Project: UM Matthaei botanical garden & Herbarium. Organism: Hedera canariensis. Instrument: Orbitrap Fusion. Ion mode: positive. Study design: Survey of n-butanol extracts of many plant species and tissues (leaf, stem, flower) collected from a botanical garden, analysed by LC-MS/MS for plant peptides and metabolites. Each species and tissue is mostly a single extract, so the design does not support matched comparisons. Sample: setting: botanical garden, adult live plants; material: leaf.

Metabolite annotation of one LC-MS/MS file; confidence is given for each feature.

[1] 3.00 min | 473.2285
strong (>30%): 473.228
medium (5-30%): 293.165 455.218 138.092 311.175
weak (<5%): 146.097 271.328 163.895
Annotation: Likely formula C25H32N2O7 ([M+H]+, ion C25H33N2O7+).
Structure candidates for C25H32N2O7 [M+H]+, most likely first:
CC=C1CN2C3Cc4c(n(C5OC(CO)C(O)C(O)C5O)c5ccccc45)C2(O)CC1C3CO (in silico), p=0.15
other, p=0.85
Peak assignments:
138.092 C8H12NO+
146.097 C10H12N+
293.165 C19H21N2O+
311.175 C19H23N2O2+
455.218 C25H31N2O6+ (H2O lost)
473.228 C25H33N2O7+ (precursor)

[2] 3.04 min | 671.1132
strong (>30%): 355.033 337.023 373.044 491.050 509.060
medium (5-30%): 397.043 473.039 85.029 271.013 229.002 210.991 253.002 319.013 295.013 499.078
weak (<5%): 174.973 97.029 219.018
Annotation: The ion is best explained as C23H21F2N8O14+.
Peak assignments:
85.029 C4H5O2+
253.002 C5H3F2N4O6+
499.078 C16H13F2N8O9+

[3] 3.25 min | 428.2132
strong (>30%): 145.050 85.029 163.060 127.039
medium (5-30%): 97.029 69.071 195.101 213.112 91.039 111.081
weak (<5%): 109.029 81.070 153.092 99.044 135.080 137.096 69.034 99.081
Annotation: Likely formula C17H30O11 ([M+NH4]+, ion C17H34NO11+).
Structure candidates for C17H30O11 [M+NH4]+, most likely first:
CC(C)=CCOC1OC(COC2OC(CO)C(O)C(O)C2O)C(O)C(O)C1O, p=0.35
Lentztrehalose B, CC(C)=CCOC1C(CO)OC(OC2OC(CO)C(O)C(O)C2O)C(O)C1O, p=0.03
other, p=0.62
Peak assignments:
69.071 C5H9+
81.070 C6H9+
85.029 C4H5O2+
91.039 C3H7O3+
97.029 C5H5O2+
109.029 C6H5O2+
111.081 C7H11O+
127.039 C6H7O3+
145.050 C6H9O4+
163.060 C6H11O5+
195.101 C11H15O3+
213.112 C11H17O4+

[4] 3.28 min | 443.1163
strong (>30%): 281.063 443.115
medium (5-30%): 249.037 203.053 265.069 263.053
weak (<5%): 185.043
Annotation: Likely formula C17H24O12 ([M+Na]+, ion C17H24NaO12+). Likely class: Prenol lipids.
Peak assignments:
203.053 C6H12NaO6+
249.037 C10H10NaO6+
263.053 C11H12NaO6+
265.069 C11H14NaO6+
281.063 C11H14NaO7+
443.115 C17H24NaO12+ (precursor)

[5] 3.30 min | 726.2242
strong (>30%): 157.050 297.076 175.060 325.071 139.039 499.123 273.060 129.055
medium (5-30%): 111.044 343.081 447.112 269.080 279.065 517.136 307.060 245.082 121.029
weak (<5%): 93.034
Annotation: The ion is C32H40NO18+.
Peak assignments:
93.034 C6H5O+
111.044 C6H7O2+
121.029 C7H5O2+
129.055 C6H9O3+
139.039 C7H7O3+
157.050 C7H9O4+
175.060 C7H11O5+
245.082 C14H13O4+
269.080 C16H13O4+
273.060 C11H13O8+
279.065 C17H11O4+
297.076 C17H13O5+
307.060 C18H11O5+
325.071 C18H13O6+
343.081 C18H15O7+
499.123 C25H23O11+
517.136 C25H25O12+

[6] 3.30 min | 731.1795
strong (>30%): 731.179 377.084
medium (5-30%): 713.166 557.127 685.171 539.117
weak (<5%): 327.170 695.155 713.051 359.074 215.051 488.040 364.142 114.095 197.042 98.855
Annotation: The ion is C32H36NaO18+.
Peak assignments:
197.042 C7H10NaO5+
359.074 C16H16NaO8+
377.084 C16H18NaO9+
557.127 C25H26NaO13+
731.179 C32H36NaO18+ (precursor)

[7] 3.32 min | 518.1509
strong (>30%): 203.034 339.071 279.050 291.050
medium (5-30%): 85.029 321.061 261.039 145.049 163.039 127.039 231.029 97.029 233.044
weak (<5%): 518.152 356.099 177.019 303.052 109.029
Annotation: Likely formula C21H24O14 ([M+NH4]+, ion C21H28NO14+).
Peak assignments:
85.029 C4H5O2+
97.029 C5H5O2+
127.039 C6H7O3+
145.049 C6H9O4+
163.039 C9H7O3+
203.034 C11H7O4+
231.029 C12H7O5+
233.044 C12H9O5+
261.039 C13H9O6+
279.050 C13H11O7+
291.050 C14H11O7+
321.061 C15H13O8+
339.071 C15H15O9+
518.152 C21H28NO14+ (precursor)

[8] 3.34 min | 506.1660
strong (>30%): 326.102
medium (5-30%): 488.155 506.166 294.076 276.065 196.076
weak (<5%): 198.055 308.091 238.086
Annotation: Tentative composition C24H28NO11+.
Peak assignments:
196.076 C13H10NO+
198.055 C12H8NO2+
276.065 C17H10NO3+
294.076 C17H12NO4+
326.102 C18H16NO5+
488.155 C24H26NO10+ (H2O lost)
506.166 C24H28NO11+ (precursor)

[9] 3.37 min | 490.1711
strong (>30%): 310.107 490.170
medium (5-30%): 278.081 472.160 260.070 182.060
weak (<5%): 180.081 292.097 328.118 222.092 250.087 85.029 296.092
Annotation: Tentative composition C24H28NO10+.
Peak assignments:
180.081 C13H10N+
182.060 C12H8NO+
222.092 C15H12NO+
260.070 C17H10NO2+
278.081 C17H12NO3+
292.097 C18H14NO3+
310.107 C18H16NO4+
328.118 C18H18NO5+
472.160 C24H26NO9+ (H2O lost)
490.170 C24H28NO10+ (precursor)

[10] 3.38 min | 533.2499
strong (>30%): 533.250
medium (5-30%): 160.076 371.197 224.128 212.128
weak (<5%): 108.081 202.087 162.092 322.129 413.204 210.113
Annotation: Likely formula C27H36N2O9 ([M+H]+, ion C27H37N2O9+).
Structure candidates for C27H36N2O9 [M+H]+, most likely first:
CC=C1CN2CCc3c([nH]c4cccc(OC5OC(CO)C(O)C(O)C5O)c34)C2CC1C(CO)C(=O)OC (in silico), p=0.15
other, p=0.85
Peak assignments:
108.081 C7H10N+
160.076 C10H10NO+
202.087 C12H12NO2+
212.128 C11H18NO3+
224.128 C12H18NO3+
371.197 C21H27N2O4+
533.250 C27H37N2O9+ (precursor)

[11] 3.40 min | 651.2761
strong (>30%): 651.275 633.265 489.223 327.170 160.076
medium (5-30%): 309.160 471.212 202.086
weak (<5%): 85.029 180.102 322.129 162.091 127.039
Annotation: Likely formula C31H42N2O13 ([M+H]+, ion C31H43N2O13+).
Peak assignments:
85.029 C4H5O2+
160.076 C10H10NO+
180.102 C10H14NO2+
202.086 C12H12NO2+
309.160 C19H21N2O2+
322.129 C16H20NO6+
327.170 C19H23N2O3+
471.212 C25H31N2O7+
489.223 C25H33N2O8+
633.265 C31H41N2O12+ (H2O lost)
651.275 C31H43N2O13+ (precursor)

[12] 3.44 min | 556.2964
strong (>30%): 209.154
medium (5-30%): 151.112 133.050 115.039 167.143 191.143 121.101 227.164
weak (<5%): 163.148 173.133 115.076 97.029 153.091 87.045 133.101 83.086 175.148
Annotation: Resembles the [M+NH4]+ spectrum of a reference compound (CC(C=CC1(O)C(C)CC(=O)CC1(C)C)OC1OC(COC2OCC(O)C(O)C2O)C(O)C(O)C1O, m/z 538.2858); the precursor differs by +H2O. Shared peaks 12, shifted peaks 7. Ion formula C24H46NO13+. The scaffold is a hypothesis.
Peak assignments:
87.045 C4H7O2+
97.029 C5H5O2+
115.039 C5H7O3+
115.076 C6H11O2+
121.101 C9H13+
133.050 C5H9O4+
133.101 C10H13+
151.112 C10H15O+
153.091 C9H13O2+
163.148 C12H19+
167.143 C11H19O+
173.133 C13H17+
191.143 C13H19O+
209.154 C13H21O2+
227.164 C13H23O3+

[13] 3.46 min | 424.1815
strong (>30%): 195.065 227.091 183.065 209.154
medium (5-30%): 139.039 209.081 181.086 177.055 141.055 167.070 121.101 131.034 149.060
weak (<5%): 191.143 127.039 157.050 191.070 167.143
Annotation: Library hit: Morroniside; C17H26O11; [M+NH4]+; COC(=O)C1=COC(OC2OC(CO)C(O)C(O)C2O)C2C(C)OC(O)CC12. Stereochemistry is not determined.
Peak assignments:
127.039 C6H7O3+
131.034 C5H7O4+
139.039 C7H7O3+
141.055 C7H9O3+
149.060 C9H9O2+
157.050 C7H9O4+
167.070 C9H11O3+
177.055 C10H9O3+
181.086 C10H13O3+
183.065 C9H11O4+
191.070 C11H11O3+
195.065 C10H11O4+
209.081 C11H13O4+
227.091 C11H15O5+

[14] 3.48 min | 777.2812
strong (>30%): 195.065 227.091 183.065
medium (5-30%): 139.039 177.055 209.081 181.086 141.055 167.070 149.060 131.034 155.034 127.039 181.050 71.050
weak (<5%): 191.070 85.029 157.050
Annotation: The ion is C34H49O20+.
Peak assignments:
71.050 C4H7O+
127.039 C6H7O3+
131.034 C5H7O4+
139.039 C7H7O3+
141.055 C7H9O3+
149.060 C9H9O2+
155.034 C7H7O4+
167.070 C9H11O3+
177.055 C10H9O3+
181.050 C9H9O4+
181.086 C10H13O3+
183.065 C9H11O4+
191.070 C11H11O3+
195.065 C10H11O4+
209.081 C11H13O4+
227.091 C11H15O5+

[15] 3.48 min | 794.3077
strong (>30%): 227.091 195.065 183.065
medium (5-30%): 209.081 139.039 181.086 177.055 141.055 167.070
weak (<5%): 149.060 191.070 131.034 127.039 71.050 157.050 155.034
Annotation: Likely formula C34H48O20 ([M+NH4]+, ion C34H52NO20+).
Peak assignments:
131.034 C5H7O4+
139.039 C7H7O3+
141.055 C7H9O3+
149.060 C9H9O2+
167.070 C9H11O3+
177.055 C10H9O3+
181.086 C10H13O3+
183.065 C9H11O4+
191.070 C11H11O3+
195.065 C10H11O4+
209.081 C11H13O4+
227.091 C11H15O5+

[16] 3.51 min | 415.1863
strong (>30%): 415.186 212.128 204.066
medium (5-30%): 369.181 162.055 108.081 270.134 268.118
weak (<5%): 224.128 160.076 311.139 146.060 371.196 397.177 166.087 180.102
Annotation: The ion is C22H27N2O6+.
Peak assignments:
108.081 C7H10N+
146.060 C9H8NO+
160.076 C10H10NO+
162.055 C9H8NO2+
204.066 C11H10NO3+
212.128 C11H18NO3+
224.128 C12H18NO3+
268.118 C13H18NO5+
270.134 C13H20NO5+
311.139 C18H19N2O3+
369.181 C21H25N2O4+ (CH2O2 lost)
415.186 C22H27N2O6+ (precursor)

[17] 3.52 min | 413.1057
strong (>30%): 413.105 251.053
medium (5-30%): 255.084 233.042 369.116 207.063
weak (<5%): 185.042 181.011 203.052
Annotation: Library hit: Secologanoside 7-methyl ester; C16H22O11; [M+Na]+; C=CC1C(OC2OC(CO)C(O)C(O)C2O)OC=C(C(=O)O)C1CC(=O)O. Stereochemistry is not determined.
Peak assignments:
181.011 C6H6NaO5+
185.042 C6H10NaO5+
203.052 C6H12NaO6+
207.063 C9H12NaO4+
233.042 C10H10NaO5+
251.053 C10H12NaO6+
255.084 C10H16NaO6+
369.116 C15H22NaO9+ (CO2 lost)
413.105 C16H22NaO11+ (precursor)

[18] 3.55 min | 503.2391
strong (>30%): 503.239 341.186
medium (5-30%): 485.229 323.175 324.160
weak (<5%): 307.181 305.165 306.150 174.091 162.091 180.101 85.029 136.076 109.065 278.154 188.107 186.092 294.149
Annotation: Likely formula C26H34N2O8 ([M+H]+, ion C26H35N2O8+).
Peak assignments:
85.029 C4H5O2+
162.091 C10H12NO+
174.091 C11H12NO+
180.101 C10H14NO2+
305.165 C20H21N2O+
307.181 C20H23N2O+
323.175 C20H23N2O2+
324.160 C20H22NO3+
341.186 C20H25N2O3+
485.229 C26H33N2O7+ (H2O lost)
503.239 C26H35N2O8+ (precursor)

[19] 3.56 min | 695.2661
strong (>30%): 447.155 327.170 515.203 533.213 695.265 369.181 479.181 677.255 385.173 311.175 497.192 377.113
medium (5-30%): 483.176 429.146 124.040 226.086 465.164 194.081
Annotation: Best formula C31H37F3N6O9 as [M+H]+; not identified further.
Peak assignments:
124.040 C6H6NO2+
194.081 C10H12NO3+
226.086 C14H12NO2+
311.175 C19H23N2O2+
327.170 C19H23N2O3+
369.181 C21H25N2O4+
447.155 C25H23N2O6+
479.181 C26H27N2O7+
533.213 C25H28F3N6O4+
677.255 C31H36F3N6O8+ (H2O lost)
695.265 C31H38F3N6O9+ (precursor)

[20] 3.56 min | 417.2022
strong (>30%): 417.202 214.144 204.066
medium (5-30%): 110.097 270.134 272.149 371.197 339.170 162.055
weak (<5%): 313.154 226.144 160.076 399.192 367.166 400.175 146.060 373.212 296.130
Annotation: Likely formula C22H28N2O6 ([M+H]+, ion C22H29N2O6+).
Structure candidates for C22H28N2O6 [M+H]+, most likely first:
CCC1CN2C(C(=O)O)Cc3c([nH]c4ccc(O)cc34)C2CC1C(CO)C(=O)OC, p=0.44
other, p=0.56
Peak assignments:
110.097 C7H12N+
146.060 C9H8NO+
160.076 C10H10NO+
162.055 C9H8NO2+
204.066 C11H10NO3+
214.144 C11H20NO3+
226.144 C12H20NO3+
270.134 C13H20NO5+
272.149 C13H22NO5+
313.154 C18H21N2O3+
339.170 C20H23N2O3+ (C2H6O3 lost)
367.166 C21H23N2O4+ (CH6O2 lost)
371.197 C21H27N2O4+ (CH2O2 lost)
399.192 C22H27N2O5+ (H2O lost)
400.175 C22H26NO6+ (NH3 lost)
417.202 C22H29N2O6+ (precursor)

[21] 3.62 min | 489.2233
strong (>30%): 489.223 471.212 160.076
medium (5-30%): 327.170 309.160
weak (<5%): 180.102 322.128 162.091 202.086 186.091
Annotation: Likely formula C25H32N2O8 ([M+H]+, ion C25H33N2O8+).
Structure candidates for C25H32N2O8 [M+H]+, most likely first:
CC=C(CO)C1CC(=O)N2CCc3c([nH]c4ccc(OC5OC(CO)C(O)C(O)C5O)cc34)C2C1, p=0.10
other, p=0.90
Peak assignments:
160.076 C10H10NO+
162.091 C10H12NO+
180.102 C10H14NO2+
202.086 C12H12NO2+
309.160 C19H21N2O2+
322.128 C16H20NO6+
327.170 C19H23N2O3+
471.212 C25H31N2O7+ (H2O lost)
489.223 C25H33N2O8+ (precursor)

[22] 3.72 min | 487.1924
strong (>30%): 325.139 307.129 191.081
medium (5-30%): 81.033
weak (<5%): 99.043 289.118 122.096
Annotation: The ion is C21H31N2O11+.
Peak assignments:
81.033 C5H5O+
191.081 C10H11N2O2+
307.129 C15H19N2O5+
325.139 C15H21N2O6+

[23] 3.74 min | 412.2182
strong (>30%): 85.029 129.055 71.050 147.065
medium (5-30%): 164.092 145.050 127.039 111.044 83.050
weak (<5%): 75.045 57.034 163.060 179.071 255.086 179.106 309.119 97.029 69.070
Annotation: Likely formula C17H30O10 ([M+NH4]+, ion C17H34NO10+).
Structure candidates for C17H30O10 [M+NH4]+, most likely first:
C=C(C)CCOC1OC(COC2OC(C)C(O)C(O)C2O)C(O)C(O)C1O (in silico), p=0.11
C=CC(C)(C)OC1OC(COC2OC(C)C(O)C(O)C2O)C(O)C(O)C1O, p=0.06
C=C(C)CCOC1OC(CO)C(O)C(O)C1OC1OC(C)C(O)C(O)C1O (in silico), p=0.04
other, p=0.79
Peak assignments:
57.034 C3H5O+
71.050 C4H7O+
75.045 C3H7O2+
83.050 C5H7O+
85.029 C4H5O2+
111.044 C6H7O2+
127.039 C6H7O3+
129.055 C6H9O3+
145.050 C6H9O4+
147.065 C6H11O4+
163.060 C6H11O5+
164.092 C6H14NO4+

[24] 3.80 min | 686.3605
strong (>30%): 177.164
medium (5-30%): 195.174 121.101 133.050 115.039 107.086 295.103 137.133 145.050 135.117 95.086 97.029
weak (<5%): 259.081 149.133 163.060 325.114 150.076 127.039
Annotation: Likely formula C30H52O16 ([M+NH4]+, ion C30H56NO16+).
Peak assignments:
95.086 C7H11+
97.029 C5H5O2+
107.086 C8H11+
115.039 C5H7O3+
121.101 C9H13+
133.050 C5H9O4+
135.117 C10H15+
137.133 C10H17+
145.050 C6H9O4+
177.164 C13H21+
195.174 C13H23O+
295.103 C11H19O9+

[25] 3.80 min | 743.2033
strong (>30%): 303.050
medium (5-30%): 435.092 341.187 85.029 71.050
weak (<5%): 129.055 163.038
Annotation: The ion is C32H39O20+.
Peak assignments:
71.050 C4H7O+
85.029 C4H5O2+
303.050 C15H11O7+
435.092 C20H19O11+

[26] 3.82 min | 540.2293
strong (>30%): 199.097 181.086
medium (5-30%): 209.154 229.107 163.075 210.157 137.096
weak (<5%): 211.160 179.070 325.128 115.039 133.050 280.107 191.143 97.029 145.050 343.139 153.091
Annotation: Likely formula C22H34O14 ([M+NH4]+, ion C22H38NO14+).
Structure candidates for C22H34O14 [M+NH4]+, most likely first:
CC1CCC2C(C(=O)OC3OC(CO)C(O)C(O)C3O)=COC(OC3OC(CO)C(O)C(O)C3O)C12, p=0.16
CC1CCC2C(C(=O)O)=COC(OC3OC(COC4OC(CO)C(O)C(O)C4O)C(O)C(O)C3O)C12, p=0.11
other, p=0.73
Peak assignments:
137.096 C9H13O+
163.075 C10H11O2+
179.070 C10H11O3+
181.086 C10H13O3+
199.097 C10H15O4+
209.154 C13H21O2+
229.107 C11H17O5+

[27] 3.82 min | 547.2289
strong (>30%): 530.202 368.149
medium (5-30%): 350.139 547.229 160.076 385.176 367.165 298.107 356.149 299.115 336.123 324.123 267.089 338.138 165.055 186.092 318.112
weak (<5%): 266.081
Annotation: The ion is C27H35N2O10+.
Peak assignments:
160.076 C10H10NO+
165.055 C9H9O3+
186.092 C12H12NO+
298.107 C17H16NO4+
324.123 C19H18NO4+
336.123 C20H18NO4+
338.138 C20H20NO4+
350.139 C21H20NO4+
356.149 C20H22NO5+
367.165 C21H23N2O4+
368.149 C21H22NO5+
385.176 C21H25N2O5+
530.202 C27H32NO10+ (NH3 lost)
547.229 C27H35N2O10+ (precursor)

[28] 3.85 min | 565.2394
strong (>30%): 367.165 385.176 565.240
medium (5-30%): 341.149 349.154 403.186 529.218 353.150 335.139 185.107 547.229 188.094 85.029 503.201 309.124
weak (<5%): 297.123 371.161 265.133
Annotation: Likely formula C27H36N2O11 ([M+H]+, ion C27H37N2O11+).
Peak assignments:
85.029 C4H5O2+
185.107 C12H13N2+
265.133 C17H17N2O+
297.123 C17H17N2O3+
309.124 C18H17N2O3+
341.149 C19H21N2O4+
353.150 C20H21N2O4+
367.165 C21H23N2O4+
371.161 C20H23N2O5+
385.176 C21H25N2O5+
403.186 C21H27N2O6+
529.218 C27H33N2O9+ (2 H2O lost)
547.229 C27H35N2O10+ (H2O lost)
565.240 C27H37N2O11+ (precursor)

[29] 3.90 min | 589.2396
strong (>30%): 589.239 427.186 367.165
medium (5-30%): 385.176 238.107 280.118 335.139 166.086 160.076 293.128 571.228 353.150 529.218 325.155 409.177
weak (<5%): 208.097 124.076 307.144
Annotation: Likely formula C29H36N2O11 ([M+H]+, ion C29H37N2O11+).
Peak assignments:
124.076 C7H10NO+
160.076 C10H10NO+
166.086 C9H12NO2+
208.097 C11H14NO3+
238.107 C12H16NO4+
280.118 C14H18NO5+
293.128 C18H17N2O2+
307.144 C19H19N2O2+
325.155 C19H21N2O3+
335.139 C20H19N2O3+
353.150 C20H21N2O4+
367.165 C21H23N2O4+
385.176 C21H25N2O5+
409.177 C23H25N2O5+
427.186 C23H27N2O6+
529.218 C27H33N2O9+ (C2H4O2 lost)
571.228 C29H35N2O10+ (H2O lost)
589.239 C29H37N2O11+ (precursor)
